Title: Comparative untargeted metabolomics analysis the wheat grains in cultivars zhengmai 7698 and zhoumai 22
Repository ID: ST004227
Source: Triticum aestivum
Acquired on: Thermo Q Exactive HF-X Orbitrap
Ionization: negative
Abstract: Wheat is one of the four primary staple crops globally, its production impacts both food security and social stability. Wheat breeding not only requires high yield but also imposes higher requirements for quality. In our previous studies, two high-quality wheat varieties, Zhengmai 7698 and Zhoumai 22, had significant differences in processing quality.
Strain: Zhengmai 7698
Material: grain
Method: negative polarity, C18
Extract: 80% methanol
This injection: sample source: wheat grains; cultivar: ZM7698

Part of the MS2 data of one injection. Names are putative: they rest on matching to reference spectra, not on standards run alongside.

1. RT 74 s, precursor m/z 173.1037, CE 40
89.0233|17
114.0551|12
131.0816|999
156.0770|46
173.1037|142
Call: Best structure, with high confidence: Arginine, NC(N)=NCCCC(N)C(=O)O (C6H14N4O2, [M-H]-).
Candidates for C6H14N4O2 [M-H]-, with the chance of each: 92% Arginine, NC(N)=NCCCC(N)C(=O)O; 8% not listed
Peak assignments: m/z 173.1037 precursor; m/z 156.0770 C6H10N3O2- (loss of NH3); m/z 131.0816 C5H11N2O2- (loss of CH2N2)

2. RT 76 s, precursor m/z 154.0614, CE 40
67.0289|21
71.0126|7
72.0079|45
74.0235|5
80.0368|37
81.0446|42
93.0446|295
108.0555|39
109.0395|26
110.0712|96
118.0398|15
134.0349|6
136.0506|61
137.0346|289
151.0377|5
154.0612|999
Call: C6H9N3O2, seen as [M-H]-. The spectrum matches histidine, NC(Cc1cnc[nH]1)C(=O)O (MSI level 2).
Peak assignments: m/z 154.0612 precursor; m/z 137.0346 C6H5N2O2- (loss of NH3); m/z 136.0506 C6H6N3O- (loss of H2O); m/z 118.0398 C6H4N3- (loss of 2 H2O); m/z 110.0712 C5H8N3- (loss of CO2); m/z 109.0395 C5H5N2O- (loss of CH3NO); m/z 108.0555 C5H6N3- (loss of CH2O2); m/z 93.0446 C5H5N2- (loss of CH3NO2); m/z 81.0446 C4H5N2- from *Cc1cnc[nH]1; m/z 80.0368 C4H4N2-•; m/z 72.0079 C2H2NO2- (loss of C4H6N2); m/z 67.0289 C3H3N2- (loss of C3H5NO2)

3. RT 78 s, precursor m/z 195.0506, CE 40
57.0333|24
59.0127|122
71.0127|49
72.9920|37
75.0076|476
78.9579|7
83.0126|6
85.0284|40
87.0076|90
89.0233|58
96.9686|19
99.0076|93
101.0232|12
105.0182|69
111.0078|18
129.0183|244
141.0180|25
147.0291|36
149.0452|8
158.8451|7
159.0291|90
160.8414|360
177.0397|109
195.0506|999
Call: The ion is C6H11O7-.
Peak assignments: m/z 195.0506 precursor; m/z 177.0397 C6H9O6- (loss of H2O); m/z 159.0291 C6H7O5- (loss of 2 H2O); m/z 147.0291 C5H7O5- (loss of CH4O2); m/z 141.0180 C6H5O4- (loss of 3 H2O); m/z 129.0183 C5H5O4- (loss of CH6O3); m/z 105.0182 C3H5O4- (loss of C3H6O3); m/z 99.0076 C4H3O3- (loss of C2H8O4); m/z 89.0233 C3H5O3-; m/z 87.0076 C3H3O3-; m/z 85.0284 C4H5O2-; m/z 75.0076 C2H3O3-; m/z 72.9920 C2HO3-; m/z 71.0127 C3H3O2-; m/z 59.0127 C2H3O2-; m/z 57.0333 C3H5O-

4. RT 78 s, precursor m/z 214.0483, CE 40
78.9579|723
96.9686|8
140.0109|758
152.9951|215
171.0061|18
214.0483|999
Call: The ion is C5H13NO6P-.
Peak assignments: m/z 214.0483 precursor; m/z 152.9951 C3H6O5P- (loss of C2H7NO); m/z 140.0109 C2H7NO4P- (loss of C3H6O2); m/z 78.9579 O3P-

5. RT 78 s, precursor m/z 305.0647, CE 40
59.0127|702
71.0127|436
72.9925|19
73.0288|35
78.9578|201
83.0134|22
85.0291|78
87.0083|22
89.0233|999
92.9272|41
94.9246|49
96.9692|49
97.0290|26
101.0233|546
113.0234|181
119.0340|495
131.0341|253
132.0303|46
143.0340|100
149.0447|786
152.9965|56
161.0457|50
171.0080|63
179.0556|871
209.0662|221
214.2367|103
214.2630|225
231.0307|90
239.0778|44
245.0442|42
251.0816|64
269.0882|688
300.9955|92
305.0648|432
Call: C9H18ClO9-; most likely C9H18O9 as [M+Cl]-. No structure assigned.
Peak assignments: m/z 305.0648 precursor; m/z 209.0662 C7H13O7- (loss of C2H5ClO2); m/z 179.0556 C6H11O6-; m/z 149.0447 C5H9O5-; m/z 143.0340 C6H7O4-; m/z 131.0341 C5H7O4-; m/z 119.0340 C4H7O4-; m/z 113.0234 C5H5O3-; m/z 101.0233 C4H5O3-; m/z 96.9692 CH2ClO3-; m/z 89.0233 C3H5O3-; m/z 85.0291 C4H5O2-; m/z 78.9578 CClO2-; m/z 71.0127 C3H3O2-; m/z 59.0127 C2H3O2-

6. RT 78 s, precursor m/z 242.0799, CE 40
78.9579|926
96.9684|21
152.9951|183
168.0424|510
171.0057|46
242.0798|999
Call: The ion is C7H17NO6P-.
Peak assignments: m/z 242.0798 precursor; m/z 171.0057 C3H8O6P- (loss of C4H9N); m/z 168.0424 C4H11NO4P- (loss of C3H6O2); m/z 152.9951 C3H6O5P- (loss of C4H11NO); m/z 78.9579 O3P-

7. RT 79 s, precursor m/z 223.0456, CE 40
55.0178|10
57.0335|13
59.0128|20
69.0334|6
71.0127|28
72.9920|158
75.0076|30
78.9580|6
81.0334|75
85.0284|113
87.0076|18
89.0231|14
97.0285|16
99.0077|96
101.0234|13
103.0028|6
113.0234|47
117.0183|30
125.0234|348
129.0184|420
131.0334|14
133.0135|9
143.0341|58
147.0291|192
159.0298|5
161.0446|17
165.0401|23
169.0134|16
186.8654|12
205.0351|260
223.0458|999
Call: The ion is C7H11O8-.
Peak assignments: m/z 223.0458 precursor; m/z 205.0351 C7H9O7- (loss of H2O); m/z 165.0401 C5H9O6- (loss of C2H2O2); m/z 161.0446 C6H9O5- (loss of CH2O3); m/z 147.0291 C5H7O5- (loss of C2H4O3); m/z 143.0341 C6H7O4- (loss of CH4O4); m/z 129.0184 C5H5O4- (loss of C2H6O4); m/z 125.0234 C6H5O3- (loss of CH6O5); m/z 117.0183 C4H5O4-; m/z 113.0234 C5H5O3-; m/z 99.0077 C4H3O3-; m/z 87.0076 C3H3O3-; m/z 85.0284 C4H5O2-; m/z 81.0334 C5H5O-; m/z 75.0076 C2H3O3-; m/z 72.9920 C2HO3-; m/z 71.0127 C3H3O2-; m/z 59.0128 C2H3O2-

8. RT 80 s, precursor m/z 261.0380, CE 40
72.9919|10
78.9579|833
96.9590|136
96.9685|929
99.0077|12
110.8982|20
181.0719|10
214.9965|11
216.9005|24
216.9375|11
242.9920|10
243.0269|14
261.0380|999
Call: The ion is C6H14O9P-.
Peak assignments: m/z 261.0380 precursor; m/z 96.9685 H2O4P-; m/z 78.9579 O3P-
